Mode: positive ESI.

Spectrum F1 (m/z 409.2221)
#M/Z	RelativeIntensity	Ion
57.071	938	C4H9+
67.055	642	C5H7+
68.999	850
69.071	574	C5H9+
81.071	840	C6H9+
93.070	583	C7H9+
95.086	1000	C7H11+
105.070	526	C8H9+
107.086	607	C8H11+
109.102	729	C8H13+
119.086	508	C9H11+
121.101	513	C9H13+
241.107	515	C12H17O5+ (loss of C10H16O2)
289.143	483
Call: Likely formula C22H32O7 ([M+H]+, ion C22H33O7+). Collision energy 27.5.

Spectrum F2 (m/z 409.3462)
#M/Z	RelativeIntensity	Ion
81.071	553	C6H9+
93.070	435	C7H9+
95.086	580	C7H11+
105.070	400	C8H9+
107.086	585	C8H11+
109.101	279	C8H13+
119.086	445	C9H11+
121.101	454	C9H13+
133.101	327	C10H13+
145.101	302	C11H13+
147.117	346	C11H15+
149.132	470	C11H17+
163.148	538	C12H19+
409.348	1000	precursor
Call: Ion formula C29H45O+; adduct and structure open. Collision energy 27.5.

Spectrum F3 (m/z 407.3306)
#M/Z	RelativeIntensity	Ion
81.071	335	C6H9+
93.070	284	C7H9+
95.086	367	C7H11+
105.070	366	C8H9+
107.086	400	C8H11+
119.086	353	C9H11+
121.101	337	C9H13+
133.101	276	C10H13+
143.085	240	C11H11+
145.101	374	C11H13+
187.148	502	C14H19+
213.164	437	C16H21+ (loss of C13H22O)
215.179	240	C16H23+ (loss of C13H20O)
407.331	1000	precursor
Call: Ion formula C29H43O+; adduct and structure open. Collision energy 27.5.

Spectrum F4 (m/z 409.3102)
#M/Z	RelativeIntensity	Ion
81.071	741	C6H9+
83.086	632	C6H11+
93.070	489	C7H9+
95.086	926	C7H11+
105.070	569	C8H9+
107.086	801	C8H11+
109.102	540	C8H13+
119.086	1000	C9H11+
121.102	654	C9H13+
133.101	566	C10H13+
145.101	507	C11H13+
159.117	434	C12H15+
175.148	510	C13H19+
187.148	532	C14H19+
Call: Ion formula C28H41O2+; adduct and structure open. Collision energy 27.5.

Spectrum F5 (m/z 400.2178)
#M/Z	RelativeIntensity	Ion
57.034	326	C3H5O+
61.029	113	C2H5O2+
69.034	341	C4H5O+
73.029	600	C3H5O2+
85.029	1000	C4H5O2+
87.045	69	C4H7O2+
97.029	487	C5H5O2+
109.029	102	C6H5O2+
115.040	291	C5H7O3+
127.039	305	C6H7O3+
133.050	153	C5H9O4+
145.050	590	C6H9O4+
163.060	313	C6H11O5+
383.147	91
Call: Likely formula C16H30O10 ([M+NH4]+, ion C16H34NO10+). Class: Fatty Acyls. Collision energy 27.5.
Possible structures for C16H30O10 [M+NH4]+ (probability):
- CC(C)CCOC1OC(COC2OCC(O)C(O)C2O)C(O)C(O)C1O 0.10
- CCCCCOC1OC(COC2OCC(O)C(O)C2O)C(O)C(O)C1O (in silico) 0.08
- something else 0.82

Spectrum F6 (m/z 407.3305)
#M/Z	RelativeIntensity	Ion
81.071	437	C6H9+
93.070	405	C7H9+
95.086	754	C7H11+
105.070	575	C8H9+
107.086	581	C8H11+
109.102	372	C8H13+
119.086	730	C9H11+
121.101	429	C9H13+
131.086	383	C10H11+
133.101	425	C10H13+
145.101	683	C11H13+
187.148	944	C14H19+
201.164	419	C15H21+
407.330	1000	precursor
Call: Ion formula C29H43O+; adduct and structure open. Class: Prenol lipids. Collision energy 27.5.

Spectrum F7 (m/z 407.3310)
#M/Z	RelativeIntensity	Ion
81.071	489	C6H9+
93.070	450	C7H9+
95.086	705	C7H11+
105.070	631	C8H9+
107.086	596	C8H11+
109.102	385	C8H13+
119.086	685	C9H11+
121.101	409	C9H13+
131.086	362	C10H11+
133.101	378	C10H13+
145.101	572	C11H13+
159.117	355	C12H15+
187.148	733	C14H19+
407.331	1000	precursor
Call: Ion formula C29H43O+; adduct and structure open. Class: Prenol lipids. Collision energy 27.5.

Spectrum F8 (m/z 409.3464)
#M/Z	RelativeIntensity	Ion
67.055	312	C5H7+
69.071	368	C5H9+
81.071	661	C6H9+
83.086	302	C6H11+
93.070	444	C7H9+
95.086	945	C7H11+
105.070	400	C8H9+
107.086	538	C8H11+
109.101	536	C8H13+
119.086	494	C9H11+
121.101	533	C9H13+
123.117	306	C9H15+
133.101	405	C10H13+
409.347	1000	precursor
Call: Ion formula C29H45O+; adduct and structure open. Collision energy 27.5.

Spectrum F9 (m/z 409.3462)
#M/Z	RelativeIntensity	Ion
81.071	262	C6H9+
93.070	200	C7H9+
95.086	274	C7H11+
107.086	284	C8H11+
119.086	176	C9H11+
121.101	207	C9H13+
133.101	152	C10H13+
147.117	182	C11H15+
149.133	364	C11H17+
163.148	518	C12H19+
215.180	170	C16H23+ (loss of C13H22O)
255.211	247	C19H27+ (loss of C10H18O)
285.221	188	C20H29O+ (loss of C9H16)
409.346	1000	precursor
Call: Ion formula C29H45O+; adduct and structure open. Collision energy 27.5.

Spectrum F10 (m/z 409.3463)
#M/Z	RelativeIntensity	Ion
81.071	317	C6H9+
93.070	246	C7H9+
95.086	656	C7H11+
105.070	276	C8H9+
107.086	376	C8H11+
109.102	233	C8H13+
119.086	396	C9H11+
121.101	306	C9H13+
133.101	335	C10H13+
135.117	150	C10H15+
147.117	252	C11H15+
161.132	157	C12H17+
189.164	467	C14H21+
409.347	1000	precursor
Call: Ion formula C29H45O+; adduct and structure open. Class: Prenol lipids. Collision energy 27.5.

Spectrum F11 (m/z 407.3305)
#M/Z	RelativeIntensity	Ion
81.071	384	C6H9+
93.070	302	C7H9+
95.086	462	C7H11+
105.070	421	C8H9+
107.086	426	C8H11+
109.101	311	C8H13+
119.086	380	C9H11+
121.101	302	C9H13+
131.086	255	C10H11+
133.101	268	C10H13+
145.101	400	C11H13+
187.148	701	C14H19+
213.164	239	C16H21+ (loss of C13H22O)
407.331	1000	precursor
Call: Ion formula C29H43O+; adduct and structure open. Class: Prenol lipids. Collision energy 27.5.

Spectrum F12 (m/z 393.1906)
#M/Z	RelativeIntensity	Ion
123.044	81	C7H7O2+
167.070	1000	C9H11O3+
168.073	41
Call: Likely formula C21H28O7 ([M+H]+, ion C21H29O7+). Collision energy 27.5.
Possible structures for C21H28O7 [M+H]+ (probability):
- COc1cc(CCCO)ccc1OC(CO)Cc1cc(OC)c(O)c(OC)c1 (in silico) 0.15
- something else 0.85

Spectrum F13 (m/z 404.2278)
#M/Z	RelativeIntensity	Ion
91.055	58	C7H7+
95.086	50	C7H11+
123.081	1000	C8H11O+
181.123	108	C11H17O2+
225.148	109	C13H21O3+ (loss of C6H13NO5)
Call: Likely formula C19H30O8 ([M+NH4]+, ion C19H34NO8+). Collision energy 27.5.
Possible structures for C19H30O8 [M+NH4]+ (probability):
- CC1=CC(=O)CC(C)(C)C1C1OC1C(C)OC1OC(CO)C(O)C(O)C1O (in silico) 0.07
- CC(=O)CCC1=C(C)C(=O)C(OC2OC(CO)C(O)C(O)C2O)CC1(C)C 0.06
- something else 0.87

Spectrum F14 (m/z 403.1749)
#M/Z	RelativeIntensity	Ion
167.070	98	C9H11O3+
181.050	1000	C9H9O4+
181.085	123
189.091	189	C12H13O2+
221.117	163	C13H17O3+ (loss of C9H10O4)
249.112	117	C14H17O4+ (loss of C8H10O3)
279.101	78
293.117	91	C19H17O3+ (loss of C3H10O4)
311.128	79	C19H19O4+ (loss of C3H8O3)
339.122	79	C20H19O5+ (loss of C2H8O2)
345.134	89	C19H21O6+ (loss of C3H6O)
353.138	148	C21H21O5+ (loss of CH6O2)
371.149	134	C21H23O6+ (loss of CH4O)
403.175	95	precursor
Call: Ion formula C22H27O7+; adduct and structure open. Collision energy 27.5.

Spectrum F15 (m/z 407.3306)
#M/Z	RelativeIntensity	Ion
81.071	483	C6H9+
93.070	262	C7H9+
95.086	437	C7H11+
105.070	204	C8H9+
107.086	448	C8H11+
109.101	208	C8H13+
119.086	252	C9H11+
121.101	248	C9H13+
133.101	215	C10H13+
147.117	212	C11H15+
149.133	412	C11H17+
163.148	690	C12H19+
283.206	279	C20H27O+ (loss of C9H16)
407.331	1000	precursor
Call: Ion formula C29H43O+; adduct and structure open. Collision energy 27.5.

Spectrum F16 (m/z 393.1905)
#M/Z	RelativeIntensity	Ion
71.050	288	C4H7O+
91.055	146	C7H7+
105.070	212	C8H9+
119.086	217	C9H11+
133.065	183	C9H9O+
133.101	295	C10H13+
147.081	331	C10H11O+
151.112	1000	C10H15O+
189.054	146	C11H9O3+
225.076	661	C11H13O5+ (loss of C10H16O2)
241.122	158	C16H17O2+ (loss of C5H12O5)
259.133	423	C16H19O3+ (loss of C5H10O4)
263.128	154	C15H19O4+ (loss of C6H10O3)
307.117	182	C16H19O6+ (loss of C5H10O)
Call: Likely formula C21H28O7 ([M+H]+, ion C21H29O7+). Collision energy 27.5.

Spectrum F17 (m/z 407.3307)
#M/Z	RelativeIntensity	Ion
81.071	366	C6H9+
93.070	321	C7H9+
95.086	729	C7H11+
105.070	540	C8H9+
107.086	546	C8H11+
109.102	368	C8H13+
119.086	659	C9H11+
121.101	442	C9H13+
133.101	388	C10H13+
145.101	658	C11H13+
159.117	325	C12H15+
187.148	1000	C14H19+
201.164	400	C15H21+
407.330	742	precursor
Call: Ion formula C29H43O+; adduct and structure open. Collision energy 27.5.

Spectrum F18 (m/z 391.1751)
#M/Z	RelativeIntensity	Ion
79.055	153	C6H7+
91.055	240	C7H7+
105.070	366	C8H9+
107.050	351	C7H7O+
119.049	147	C8H7O+
133.065	321	C9H9O+
137.060	194	C8H9O2+
150.068	213	C9H10O2+•
161.060	150	C10H9O2+
163.039	214	C9H7O3+
165.091	186	C10H13O2+
167.070	1000	C9H11O3+
193.086	778	C11H13O3+ (loss of C10H14O4)
211.096	788	C11H15O4+ (loss of C10H12O3)
Call: Likely formula C21H26O7 ([M+H]+, ion C21H27O7+). Collision energy 27.5.

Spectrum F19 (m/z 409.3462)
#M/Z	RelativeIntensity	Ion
81.070	268	C6H9+
91.055	280	C7H7+
93.070	230	C7H9+
95.086	409	C7H11+
105.070	365	C8H9+
107.086	315	C8H11+
109.102	216	C8H13+
119.086	408	C9H11+
121.101	264	C9H13+
133.101	437	C10H13+
147.117	304	C11H15+
189.164	1000	C14H21+
203.179	278	C15H23+
409.346	553	precursor
Call: Ion formula C29H45O+; adduct and structure open. Collision energy 27.5.

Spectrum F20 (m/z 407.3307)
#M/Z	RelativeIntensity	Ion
81.071	464	C6H9+
93.070	419	C7H9+
95.086	782	C7H11+
105.070	592	C8H9+
107.086	622	C8H11+
109.102	390	C8H13+
119.086	760	C9H11+
121.101	517	C9H13+
131.086	369	C10H11+
133.101	467	C10H13+
145.101	748	C11H13+
159.117	353	C12H15+
187.148	1000	C14H19+
407.331	818	precursor
Call: Ion formula C29H43O+; adduct and structure open. Collision energy 27.5.

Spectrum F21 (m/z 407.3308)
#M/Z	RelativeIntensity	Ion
81.071	458	C6H9+
93.070	380	C7H9+
95.086	565	C7H11+
105.070	468	C8H9+
107.086	502	C8H11+
109.102	346	C8H13+
119.086	462	C9H11+
121.101	426	C9H13+
131.086	325	C10H11+
133.101	359	C10H13+
145.101	477	C11H13+
187.148	743	C14H19+
213.164	446	C16H21+ (loss of C13H22O)
407.329	1000	precursor
Call: Ion formula C29H43O+; adduct and structure open. Class: Prenol lipids. Collision energy 27.5.

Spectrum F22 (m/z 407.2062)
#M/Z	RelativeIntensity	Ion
79.055	67	C6H7+
91.055	60	C7H7+
103.055	59	C8H7+
105.070	62	C8H9+
107.050	543	C7H7O+
135.081	133	C9H11O+
154.063	43
163.075	255	C10H11O2+
167.070	245	C9H11O3+
195.102	1000	C11H15O3+
196.105	59
Call: Likely formula C22H30O7 ([M+H]+, ion C22H31O7+). Collision energy 27.5.
Possible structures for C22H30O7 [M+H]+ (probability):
- CCCc1cc(OC)c(OC(CO)Cc2cc(OC)c(O)c(OC)c2)c(OC)c1 0.07
- COc1cc(CC(C)Oc2c(OC)cc(CC(C)O)cc2OC)cc(OC)c1O (in silico) 0.05
- something else 0.88

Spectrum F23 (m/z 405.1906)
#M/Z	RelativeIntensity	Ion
79.055	67
107.049	307	C7H7O+
123.044	97	C7H7O2+
163.075	70	C10H11O2+
167.070	1000	C9H11O3+
173.096	91	C12H13O+
181.050	214	C9H9O4+
181.086	125	C10H13O3+
183.065	68	C9H11O4+
195.102	167	C11H15O3+
201.091	157	C13H13O2+
219.101	215	C13H15O3+ (loss of C9H14O4)
233.117	93	C14H17O3+ (loss of C8H12O4)
251.128	389	C14H19O4+ (*C1OC(c2cc(OC)c(O)c(OC)c2)C(C)C1C)
Call: Neutral formula C22H28O7 ([M+H]+); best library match Fragransin B2, SMILES COc1cc(C2OC(c3cc(OC)c(O)c(OC)c3)C(C)C2C)cc(OC)c1O. Belongs to Furanoid lignans. Collision energy 27.5.

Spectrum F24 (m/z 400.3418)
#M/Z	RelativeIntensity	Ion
55.055	331	C4H7+
57.071	255	C4H9+
69.071	558	C5H9+
71.086	192	C5H11+
81.071	121	C6H9+
83.086	410	C6H11+
85.102	111	C6H13+
90.055	1000	C3H8NO2+
95.086	101	C7H11+
97.102	370	C7H13+
111.117	171	C8H15+
125.133	80	C9H17+
293.284	191	C20H37O+ (loss of C3H9NO3)
382.331	172	C23H44NO3+ (loss of H2O)
Call: Ion formula C23H46NO4+; adduct and structure open. Class: Carboxylic acids and derivatives. Collision energy 27.5.

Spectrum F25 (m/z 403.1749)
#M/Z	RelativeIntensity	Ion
79.055	73	C6H7+
81.071	72	C6H9+
91.055	60	C7H7+
95.050	89	C6H7O+
124.052	64
137.060	98	C8H9O2+
139.075	70	C8H11O2+
151.039	145	C8H7O3+
152.047	102	C8H8O3+•
195.065	1000	C10H11O4+
234.088	63
249.112	127	C14H17O4+ (loss of C8H10O3)
261.112	195	C15H17O4+ (loss of C7H10O3)
385.164	115	C22H25O6+ (loss of H2O)
Call: Likely formula C22H26O7 ([M+H]+, ion C22H27O7+). Collision energy 27.5.
Possible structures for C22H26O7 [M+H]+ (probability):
- COc1cc(C2OCC(C(=O)c3cc(OC)c(OC)c(OC)c3)C2C)ccc1O (in silico) 0.07
- COc1cc(C2OCC3C(c4cc(OC)c(OC)c(OC)c4)OCC23)ccc1O 0.03
- something else 0.90

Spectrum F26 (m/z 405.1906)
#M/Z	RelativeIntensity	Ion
95.050	71	C6H7O+
107.050	303	C7H7O+
123.044	103	C7H7O2+
163.075	82	C10H11O2+
167.070	1000	C9H11O3+
173.096	103	C12H13O+
181.049	202	C9H9O4+
181.086	118	C10H13O3+
183.065	65	C9H11O4+
195.102	177	C11H15O3+
201.091	199	C13H13O2+
219.102	212	C13H15O3+ (loss of C9H14O4)
233.117	110	C14H17O3+ (loss of C8H12O4)
251.128	354	C14H19O4+ (*C1OC(c2cc(OC)c(O)c(OC)c2)C(C)C1C)
Call: C22H28O7, seen as [M+H]+. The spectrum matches Fragransin B2, COc1cc(C2OC(c3cc(OC)c(O)c(OC)c3)C(C)C2C)cc(OC)c1O (MSI level 2). Collision energy 27.5.

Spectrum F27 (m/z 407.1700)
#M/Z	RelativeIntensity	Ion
95.050	169	C6H7O+
123.044	169	C7H7O2+
151.075	81	C9H11O2+
155.070	142	C8H11O3+
161.060	270	C10H9O2+
163.076	101	C10H11O2+
167.070	166	C9H11O3+
181.050	1000	C9H9O4+
183.065	185	C9H11O4+
189.091	255	C12H13O2+
191.071	112	C11H11O3+
207.101	225	C12H15O3+
371.149	90	C21H23O6+ (loss of 2 H2O)
389.158	155
Call: Likely formula C21H26O8 ([M+H]+, ion C21H27O8+). Collision energy 27.5.

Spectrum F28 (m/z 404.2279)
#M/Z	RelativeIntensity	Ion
85.029	273	C4H5O2+
105.070	333	C8H9+
107.086	232	C8H11+
123.117	236	C9H15+
137.060	398	C8H9O2+
137.096	291	C9H13O+
147.116	255	C11H15+
165.091	255	C10H13O2+
165.128	1000	C11H17O+
167.071	440	C9H11O3+
181.049	297	C9H9O4+
189.127	234	C13H17O+
207.138	497	C13H19O2+ (loss of C6H15NO6)
249.112	359
Call: Likely formula C19H30O8 ([M+NH4]+, ion C19H34NO8+). Collision energy 27.5.
Possible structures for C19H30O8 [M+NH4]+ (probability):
- CC(=O)CCC1=C(C)C(=O)C(OC2OC(CO)C(O)C(O)C2O)CC1(C)C 0.07
- CC(=O)C=CC12OC1(C)CC(OC1OC(CO)C(O)C(O)C1O)CC2(C)C 0.03
- something else 0.90

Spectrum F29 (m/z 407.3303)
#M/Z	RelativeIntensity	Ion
81.071	588	C6H9+
93.070	598	C7H9+
95.086	1000	C7H11+
105.070	765	C8H9+
107.086	716	C8H11+
119.086	868	C9H11+
121.101	716	C9H13+
133.101	647	C10H13+
145.101	848	C11H13+
159.117	583	C12H15+
185.132	804	C14H17+
187.148	819	C14H19+
201.164	785	C15H21+
205.159	716	C14H21O+
Call: Ion formula C29H43O+; adduct and structure open. Collision energy 27.5.

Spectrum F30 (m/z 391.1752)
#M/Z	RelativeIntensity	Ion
91.055	115	C7H7+
105.070	76	C8H9+
107.050	76	C7H7O+
121.065	71	C8H9O+
129.070	92	C10H9+
131.049	71	C9H7O+
137.060	152	C8H9O2+
161.060	1000	C10H9O2+
161.096	249	C11H13O+
167.071	237	C9H11O3+
181.086	104	C10H13O3+
189.091	551	C12H13O2+
207.102	504	C12H15O3+ (loss of C9H12O4)
229.141	159
Call: Likely formula C21H26O7 ([M+H]+, ion C21H27O7+). Collision energy 27.5.

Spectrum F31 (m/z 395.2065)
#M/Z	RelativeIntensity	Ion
71.050	722	C4H7O+
81.071	619	C6H9+
95.086	682	C7H11+
105.070	542	C8H9+
167.071	514	C9H11O3+
191.070	575	C11H11O3+
227.091	773
247.133	596	C15H19O3+ (loss of C6H12O4)
255.102	558
271.133	550
273.111	923
289.143	1000	C17H21O4+ (loss of C4H10O3)
341.174	602
359.187	699	C21H27O5+ (loss of 2 H2O)
Call: Likely formula C21H30O7 ([M+H]+, ion C21H31O7+). Collision energy 27.5.

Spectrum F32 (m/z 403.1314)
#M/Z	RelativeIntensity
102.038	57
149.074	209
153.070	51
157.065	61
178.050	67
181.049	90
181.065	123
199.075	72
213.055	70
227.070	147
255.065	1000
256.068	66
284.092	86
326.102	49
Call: No annotation. Collision energy 27.5.

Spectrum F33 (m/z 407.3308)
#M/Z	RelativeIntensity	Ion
81.071	222	C6H9+
93.070	203	C7H9+
95.086	283	C7H11+
105.070	247	C8H9+
107.086	244	C8H11+
109.101	198	C8H13+
119.086	356	C9H11+
121.101	195	C9H13+
133.101	320	C10H13+
145.101	250	C11H13+
187.148	364	C14H19+
189.164	432	C14H21+
201.164	242	C15H21+
407.331	1000	precursor
Call: Ion formula C29H43O+; adduct and structure open. Class: Prenol lipids. Collision energy 27.5.

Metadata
Study organism: Callistemon rigidus
Acquired on: Q Exactive
Study: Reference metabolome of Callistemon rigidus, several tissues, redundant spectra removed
